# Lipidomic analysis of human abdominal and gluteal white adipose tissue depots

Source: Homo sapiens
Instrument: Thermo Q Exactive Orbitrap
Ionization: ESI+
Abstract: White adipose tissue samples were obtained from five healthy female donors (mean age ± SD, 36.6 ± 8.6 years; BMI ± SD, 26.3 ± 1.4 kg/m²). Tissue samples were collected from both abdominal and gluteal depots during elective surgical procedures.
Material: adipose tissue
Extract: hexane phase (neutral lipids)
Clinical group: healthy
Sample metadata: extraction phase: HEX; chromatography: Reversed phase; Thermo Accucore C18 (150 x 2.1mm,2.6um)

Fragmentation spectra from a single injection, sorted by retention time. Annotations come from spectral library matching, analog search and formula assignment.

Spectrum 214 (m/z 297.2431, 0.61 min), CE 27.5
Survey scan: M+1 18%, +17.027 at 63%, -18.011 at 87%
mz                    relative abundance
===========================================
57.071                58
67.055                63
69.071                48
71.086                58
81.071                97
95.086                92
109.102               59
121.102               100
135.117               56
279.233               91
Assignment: Ion formula C18H33O3+; adduct and structure open.
Peak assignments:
57.071: C4H9+
67.055: C5H7+
69.071: C5H9+
71.086: C5H11+
81.071: C6H9+
95.086: C7H11+
109.102: C8H13+
279.233: C18H31O2+

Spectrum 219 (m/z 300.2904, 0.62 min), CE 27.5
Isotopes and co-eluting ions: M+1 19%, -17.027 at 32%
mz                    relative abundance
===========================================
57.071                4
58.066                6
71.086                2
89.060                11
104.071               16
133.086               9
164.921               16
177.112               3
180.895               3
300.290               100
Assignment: Ion formula C18H38NO2+; adduct and structure open.
Peak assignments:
57.071: C4H9+
58.066: C3H8N+
71.086: C5H11+
104.071: C4H10NO2+
300.290: C18H38NO2+ precursor

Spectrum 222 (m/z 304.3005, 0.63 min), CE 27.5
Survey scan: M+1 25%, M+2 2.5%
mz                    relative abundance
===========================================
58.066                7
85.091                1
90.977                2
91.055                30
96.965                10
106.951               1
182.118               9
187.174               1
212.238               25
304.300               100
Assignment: [M]+ of C21H38N: Benzododecinium, CCCCCCCCCCCC[N+](C)(C)Cc1ccccc1, or an isomer much like it. Likely class: Benzene and substituted derivatives.
Possible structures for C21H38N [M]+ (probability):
Benzododecinium, CCCCCCCCCCCC[N+](C)(C)Cc1ccccc1 0.96
none of these 0.04
Peak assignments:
58.066: C3H8N+
91.055: C7H7+
212.238: C14H30N+
304.300: C21H38N+ precursor

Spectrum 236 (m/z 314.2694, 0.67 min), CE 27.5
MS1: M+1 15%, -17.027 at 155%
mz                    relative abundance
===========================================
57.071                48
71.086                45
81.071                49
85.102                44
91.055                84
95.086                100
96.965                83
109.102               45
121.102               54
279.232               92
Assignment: Ion formula C18H36NO3+; adduct and structure open.
Peak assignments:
57.071: C4H9+
71.086: C5H11+
81.071: C6H9+
85.102: C6H13+
91.055: C7H7+
95.086: C7H11+
109.102: C8H13+
279.232: C18H31O2+

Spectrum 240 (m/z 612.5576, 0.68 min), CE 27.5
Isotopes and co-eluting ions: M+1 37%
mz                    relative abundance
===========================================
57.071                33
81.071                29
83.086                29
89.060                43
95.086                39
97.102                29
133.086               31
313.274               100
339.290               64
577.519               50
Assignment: [M+NH4]+ of DG 16:0_18:1, C37H70O5 (rule-based lipid annotation).
Peak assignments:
57.071: C4H9+
81.071: C6H9+
83.086: C6H11+
95.086: C7H11+
97.102: C7H13+
339.290: C21H39O3+

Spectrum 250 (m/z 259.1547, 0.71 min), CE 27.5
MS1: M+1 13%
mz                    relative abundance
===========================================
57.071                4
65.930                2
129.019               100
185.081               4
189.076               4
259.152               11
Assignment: Ion C13H23O5+, likely [M+H]+ of C13H22O5; structure open. Likely class: Keto acids and derivatives.
Possible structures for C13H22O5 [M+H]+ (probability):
bis(2-methylpropyl) 3-oxopentanedioate, CC(C)COC(=O)CC(=O)CC(=O)OCC(C)C 0.07
dibutyl 3-oxopentanedioate, CCCCOC(=O)CC(=O)CC(=O)OCCCC 0.07
dibutyl 2-acetylpropanedioate, CCCCOC(=O)C(C(C)=O)C(=O)OCCCC 0.06
bis(2-methylpropyl) 2-acetylpropanedioate, CC(=O)C(C(=O)OCC(C)C)C(=O)OCC(C)C 0.05
none of these 0.75
Peak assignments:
57.071: C4H9+
129.019: C5H5O4+
189.076: C8H13O5+
259.152: C13H23O5+ precursor

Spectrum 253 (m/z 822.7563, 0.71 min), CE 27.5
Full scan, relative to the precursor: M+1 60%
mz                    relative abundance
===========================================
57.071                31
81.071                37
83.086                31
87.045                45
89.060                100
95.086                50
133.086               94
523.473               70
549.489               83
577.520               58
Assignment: triacylglycerol; TG 48:1; C51H96O6; [M+NH4]+.
Peak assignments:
57.071: C4H9+
81.071: C6H9+
83.086: C6H11+
87.045: C4H7O2+
95.086: C7H11+
523.473: C33H63O4+
549.489: C35H65O4+
577.520: C37H69O4+

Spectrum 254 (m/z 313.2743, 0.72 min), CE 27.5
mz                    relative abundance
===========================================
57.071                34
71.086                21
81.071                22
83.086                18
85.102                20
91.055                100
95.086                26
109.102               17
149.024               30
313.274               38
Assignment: Ion formula C19H37O3+; adduct and structure open. Possibly formed in the source.
Peak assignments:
57.071: C4H9+
71.086: C5H11+
81.071: C6H9+
83.086: C6H11+
85.102: C6H13+
91.055: C7H7+
95.086: C7H11+
109.102: C8H13+
313.274: C19H37O3+ precursor

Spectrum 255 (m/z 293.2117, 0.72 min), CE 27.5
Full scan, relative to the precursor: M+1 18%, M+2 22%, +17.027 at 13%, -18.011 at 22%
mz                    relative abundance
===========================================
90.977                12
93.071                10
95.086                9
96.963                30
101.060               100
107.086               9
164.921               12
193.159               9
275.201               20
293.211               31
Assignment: Ion formula C18H29O3+; adduct and structure open.
Peak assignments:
93.071: C7H9+
95.086: C7H11+
101.060: C5H9O2+
107.086: C8H11+
193.159: C13H21O+
275.201: C18H27O2+
293.211: C18H29O3+ precursor

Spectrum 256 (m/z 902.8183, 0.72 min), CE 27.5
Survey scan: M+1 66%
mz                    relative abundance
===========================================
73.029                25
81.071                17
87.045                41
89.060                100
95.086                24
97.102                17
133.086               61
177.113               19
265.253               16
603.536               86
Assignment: Lipid: TG 54:3 (C57H104O6, [M+NH4]+). Sum composition; the individual chains are not resolved.
Peak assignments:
73.029: C3H5O2+
81.071: C6H9+
87.045: C4H7O2+
95.086: C7H11+
97.102: C7H13+
265.253: C18H33O+
603.536: C39H71O4+

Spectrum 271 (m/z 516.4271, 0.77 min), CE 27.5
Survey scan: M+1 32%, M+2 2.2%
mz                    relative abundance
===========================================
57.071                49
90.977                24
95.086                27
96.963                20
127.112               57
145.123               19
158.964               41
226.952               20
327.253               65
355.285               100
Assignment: Ion C29H58NO6+, likely [M+NH4]+ of C29H54O6; structure open. Likely class: Glycerolipids.
Peak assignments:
57.071: C4H9+
95.086: C7H11+
127.112: C8H15O+
145.123: C8H17O2+
355.285: C21H39O4+

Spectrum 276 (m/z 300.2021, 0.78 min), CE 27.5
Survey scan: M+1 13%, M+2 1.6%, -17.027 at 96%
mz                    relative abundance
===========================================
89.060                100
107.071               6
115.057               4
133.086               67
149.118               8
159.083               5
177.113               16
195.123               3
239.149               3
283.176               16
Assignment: [M+NH4]+ of C12H26O7: Hexaethylene glycol, OCCOCCOCCOCCOCCOCCO. Likely class: Organooxygen compounds.
Possible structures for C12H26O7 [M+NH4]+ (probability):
Hexaethylene glycol, OCCOCCOCCOCCOCCOCCO 0.93
none of these 0.07
Peak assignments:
89.060: C4H9O2+ from *CCOCCO
107.071: C4H11O3+ from *OCCOCCO
133.086: C6H13O3+ from *CCOCCOCCO
283.176: C12H27O7+

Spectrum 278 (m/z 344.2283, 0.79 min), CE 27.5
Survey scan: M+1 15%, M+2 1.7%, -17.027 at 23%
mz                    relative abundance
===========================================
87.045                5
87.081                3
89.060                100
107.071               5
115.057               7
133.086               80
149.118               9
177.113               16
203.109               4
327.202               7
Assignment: [M+NH4]+ of C14H30O8: heptaethylene glycol, OCCOCCOCCOCCOCCOCCOCCO. Likely class: Organooxygen compounds.
Possible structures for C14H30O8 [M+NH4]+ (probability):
heptaethylene glycol, OCCOCCOCCOCCOCCOCCOCCO 0.94
none of these 0.06
Peak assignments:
87.045: C4H7O2+
89.060: C4H9O2+ from *CCOCCO
107.071: C4H11O3+ from *OCCOCCO
133.086: C6H13O3+ from *CCOCCOCCO
177.113: C8H17O4+ from *CCOCCOCCOCCO
327.202: C14H31O8+

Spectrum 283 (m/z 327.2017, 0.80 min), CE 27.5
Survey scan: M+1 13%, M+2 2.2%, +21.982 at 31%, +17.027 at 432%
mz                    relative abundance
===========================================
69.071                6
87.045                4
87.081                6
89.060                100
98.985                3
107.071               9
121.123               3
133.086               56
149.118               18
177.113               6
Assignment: [M+H]+ of C14H30O8: heptaethylene glycol, OCCOCCOCCOCCOCCOCCOCCO. Likely class: Organooxygen compounds.
Possible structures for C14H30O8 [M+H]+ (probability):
heptaethylene glycol, OCCOCCOCCOCCOCCOCCOCCO 0.94
none of these 0.06
Peak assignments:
69.071: C5H9+
87.045: C4H7O2+
87.081: C5H11O+
89.060: C4H9O2+ from *CCOCCO
107.071: C4H11O3+ from *OCCOCCO
133.086: C6H13O3+ from *CCOCCOCCO
177.113: C8H17O4+ from *CCOCCOCCOCCO

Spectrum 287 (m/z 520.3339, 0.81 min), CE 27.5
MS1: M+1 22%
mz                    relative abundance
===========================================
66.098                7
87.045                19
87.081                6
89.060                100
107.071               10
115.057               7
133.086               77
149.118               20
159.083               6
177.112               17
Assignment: Tentative: undecaethylene glycol (C22H46O12, [M+NH4]+), OCCOCCOCCOCCOCCOCCOCCOCCOCCOCCOCCO, or a close isomer. Compound class: Organooxygen compounds.
Peak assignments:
87.045: C4H7O2+
89.060: C4H9O2+
133.086: C6H13O3+
177.112: C8H17O4+

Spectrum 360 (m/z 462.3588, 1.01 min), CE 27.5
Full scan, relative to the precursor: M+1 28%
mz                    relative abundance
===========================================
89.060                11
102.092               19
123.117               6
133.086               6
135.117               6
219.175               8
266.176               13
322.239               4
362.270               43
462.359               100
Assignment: Ion C28H48NO4+, likely [M+H]+ of C28H47NO4; structure open.
Possible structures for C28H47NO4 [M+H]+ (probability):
CC(C)(C)c1cc(CCC(=O)OCCN2C(C)(C)CC(O)CC2(C)C)cc(C(C)(C)C)c1O (in silico) 0.18
CC(C)(C)c1cc(CCC(=O)OC2CC(C)(C)N(CCO)C(C)(C)C2)cc(C(C)(C)C)c1O 0.06
CCCCc1cc(CCC(=O)OCCN2C(C)(C)CC(O)CC2(C)C)cc(CCCC)c1O 0.05
none of these 0.71
Peak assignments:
102.092: C5H12NO+
219.175: C15H23O+
266.176: C15H24NO3+
322.239: C19H32NO3+
362.270: C22H36NO3+
462.359: C28H48NO4+ precursor

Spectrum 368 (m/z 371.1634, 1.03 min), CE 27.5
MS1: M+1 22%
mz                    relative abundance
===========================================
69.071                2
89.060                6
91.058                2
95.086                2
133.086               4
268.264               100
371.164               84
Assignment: Unknown.

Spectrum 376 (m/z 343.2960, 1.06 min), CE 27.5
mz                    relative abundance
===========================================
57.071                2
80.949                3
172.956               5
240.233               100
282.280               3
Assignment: Ion formula C19H39N2O3+; adduct and structure open. Likely class: Carboxylic acids and derivatives.
Peak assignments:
240.233: C15H30NO+

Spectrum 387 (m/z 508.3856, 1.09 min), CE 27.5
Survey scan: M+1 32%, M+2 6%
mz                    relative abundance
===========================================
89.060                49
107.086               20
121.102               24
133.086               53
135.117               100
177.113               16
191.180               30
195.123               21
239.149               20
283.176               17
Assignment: Ion C26H54NO8+, likely [M+NH4]+ of C26H50O8; structure open.
Peak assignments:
89.060: C4H9O2+
107.086: C8H11+
133.086: C6H13O3+
177.113: C8H17O4+
191.180: C14H23+
195.123: C8H19O5+
239.149: C10H23O6+
283.176: C12H27O7+

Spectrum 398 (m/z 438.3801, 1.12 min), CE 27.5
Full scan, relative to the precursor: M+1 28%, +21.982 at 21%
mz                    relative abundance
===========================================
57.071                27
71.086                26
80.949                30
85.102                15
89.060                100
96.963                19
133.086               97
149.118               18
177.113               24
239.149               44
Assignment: Ion C23H52NO6+, likely [M+NH4]+ of C23H48O6; structure open. Likely class: Organooxygen compounds.
Possible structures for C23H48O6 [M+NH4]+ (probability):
2-[2-[2-[2-(2-tridecoxyethoxy)ethoxy]ethoxy]ethoxy]ethanol, CCCCCCCCCCCCCOCCOCCOCCOCCOCCO 0.30
none of these 0.70
Peak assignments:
57.071: C4H9+
71.086: C5H11+
85.102: C6H13+
239.149: C10H23O6+

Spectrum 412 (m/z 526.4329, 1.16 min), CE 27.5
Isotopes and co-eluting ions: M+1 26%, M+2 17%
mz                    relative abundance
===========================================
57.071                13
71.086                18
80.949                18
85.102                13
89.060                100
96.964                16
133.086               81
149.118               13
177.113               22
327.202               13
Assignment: Ion C27H60NO8+, likely [M+NH4]+ of C27H56O8; structure open. Likely class: Organooxygen compounds.
Possible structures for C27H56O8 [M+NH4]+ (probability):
CCCCCCCCCCCCCOCCOCCOCCOCCOCCOCCOCCO 0.30
CC(C)CCCCCCCCCCOCCOCCOCCOCCOCCOCCOCCO 0.07
none of these 0.63
Peak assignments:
57.071: C4H9+
71.086: C5H11+
85.102: C6H13+
327.202: C14H31O8+

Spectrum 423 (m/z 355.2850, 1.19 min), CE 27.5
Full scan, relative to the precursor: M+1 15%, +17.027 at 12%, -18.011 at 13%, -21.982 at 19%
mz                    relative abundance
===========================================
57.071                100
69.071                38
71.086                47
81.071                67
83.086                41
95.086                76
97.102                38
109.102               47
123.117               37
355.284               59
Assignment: Ion formula C21H39O4+; adduct and structure open. Possibly formed in the source.
Peak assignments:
57.071: C4H9+
69.071: C5H9+
71.086: C5H11+
81.071: C6H9+
83.086: C6H11+
95.086: C7H11+
97.102: C7H13+
109.102: C8H13+
355.284: C21H39O4+ precursor

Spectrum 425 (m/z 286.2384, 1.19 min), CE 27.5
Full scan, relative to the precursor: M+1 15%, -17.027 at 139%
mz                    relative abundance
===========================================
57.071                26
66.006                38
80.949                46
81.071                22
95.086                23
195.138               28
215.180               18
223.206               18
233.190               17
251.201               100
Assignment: Ion C16H32NO3+, likely [M+NH4]+ of C16H28O3; structure open.
Peak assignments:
57.071: C4H9+
81.071: C6H9+
95.086: C7H11+
215.180: C16H23+
223.206: C15H27O+
233.190: C16H25O+
251.201: C16H27O2+

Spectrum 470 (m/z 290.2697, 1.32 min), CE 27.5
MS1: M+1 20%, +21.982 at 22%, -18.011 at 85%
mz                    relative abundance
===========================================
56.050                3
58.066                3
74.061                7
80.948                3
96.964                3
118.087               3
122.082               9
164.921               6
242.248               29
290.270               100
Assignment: Ion C16H36NO3+, likely [M+H]+ of C16H35NO3; structure open. Likely class: Organonitrogen compounds.
Possible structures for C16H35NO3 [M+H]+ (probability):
N,N-bis(2-hydroxyethyl)dodecan-1-amine oxide, CCCCCCCCCCCC[N+]([O-])(CCO)CCO 0.49
none of these 0.51
Peak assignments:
56.050: C3H6N+
58.066: C3H8N+
74.061: C3H8NO+
118.087: C5H12NO2+
122.082: C4H12NO3+
242.248: C15H32NO+
290.270: C16H36NO3+ precursor

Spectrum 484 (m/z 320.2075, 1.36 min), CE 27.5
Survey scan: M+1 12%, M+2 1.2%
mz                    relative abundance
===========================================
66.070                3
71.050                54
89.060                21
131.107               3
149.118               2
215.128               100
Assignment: Ion formula C15H30NO6+; adduct and structure open.
Peak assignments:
71.050: C4H7O+
89.060: C4H9O2+
215.128: C11H19O4+

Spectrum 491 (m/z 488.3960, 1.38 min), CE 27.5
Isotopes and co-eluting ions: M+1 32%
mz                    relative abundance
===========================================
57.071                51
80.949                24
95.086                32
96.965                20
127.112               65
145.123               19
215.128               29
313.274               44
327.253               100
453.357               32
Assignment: Best ion formula, uncertain: C27H54NO6+.
Peak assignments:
57.071: C4H9+
95.086: C7H11+
127.112: C8H15O+
145.123: C8H17O2+
215.128: C11H19O4+
327.253: C19H35O4+

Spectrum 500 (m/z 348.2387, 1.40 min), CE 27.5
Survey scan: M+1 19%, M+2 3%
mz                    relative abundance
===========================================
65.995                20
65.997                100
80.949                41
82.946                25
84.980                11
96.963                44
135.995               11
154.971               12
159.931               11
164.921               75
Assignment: Unknown.

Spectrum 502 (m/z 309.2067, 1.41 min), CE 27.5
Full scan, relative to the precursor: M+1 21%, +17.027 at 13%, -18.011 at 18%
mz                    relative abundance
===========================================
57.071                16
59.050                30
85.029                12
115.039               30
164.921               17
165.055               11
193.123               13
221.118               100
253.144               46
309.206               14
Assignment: Ion formula C18H29O4+; adduct and structure open.
Peak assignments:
57.071: C4H9+
59.050: C3H7O+
85.029: C4H5O2+
115.039: C5H7O3+
165.055: C9H9O3+
193.123: C12H17O2+
221.118: C13H17O3+
253.144: C14H21O4+
309.206: C18H29O4+ precursor

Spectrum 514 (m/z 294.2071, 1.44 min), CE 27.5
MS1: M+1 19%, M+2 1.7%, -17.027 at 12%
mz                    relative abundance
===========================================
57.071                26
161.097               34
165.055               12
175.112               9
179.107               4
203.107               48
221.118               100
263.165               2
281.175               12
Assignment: Ion formula C17H28NO3+; adduct and structure open. Likely class: Benzene and substituted derivatives.
Peak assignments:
57.071: C4H9+
161.097: C11H13O+
165.055: C9H9O3+
175.112: C12H15O+
179.107: C11H15O2+
221.118: C13H17O3+

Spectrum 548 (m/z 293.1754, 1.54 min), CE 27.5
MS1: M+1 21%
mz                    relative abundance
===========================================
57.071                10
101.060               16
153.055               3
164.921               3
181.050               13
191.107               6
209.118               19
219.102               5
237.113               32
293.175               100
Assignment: Ion formula C17H25O4+; adduct and structure open.
Peak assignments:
57.071: C4H9+
101.060: C5H9O2+
153.055: C8H9O3+
181.050: C9H9O4+
191.107: C12H15O2+
209.118: C12H17O3+
219.102: C13H15O3+
237.113: C13H17O4+
293.175: C17H25O4+ precursor
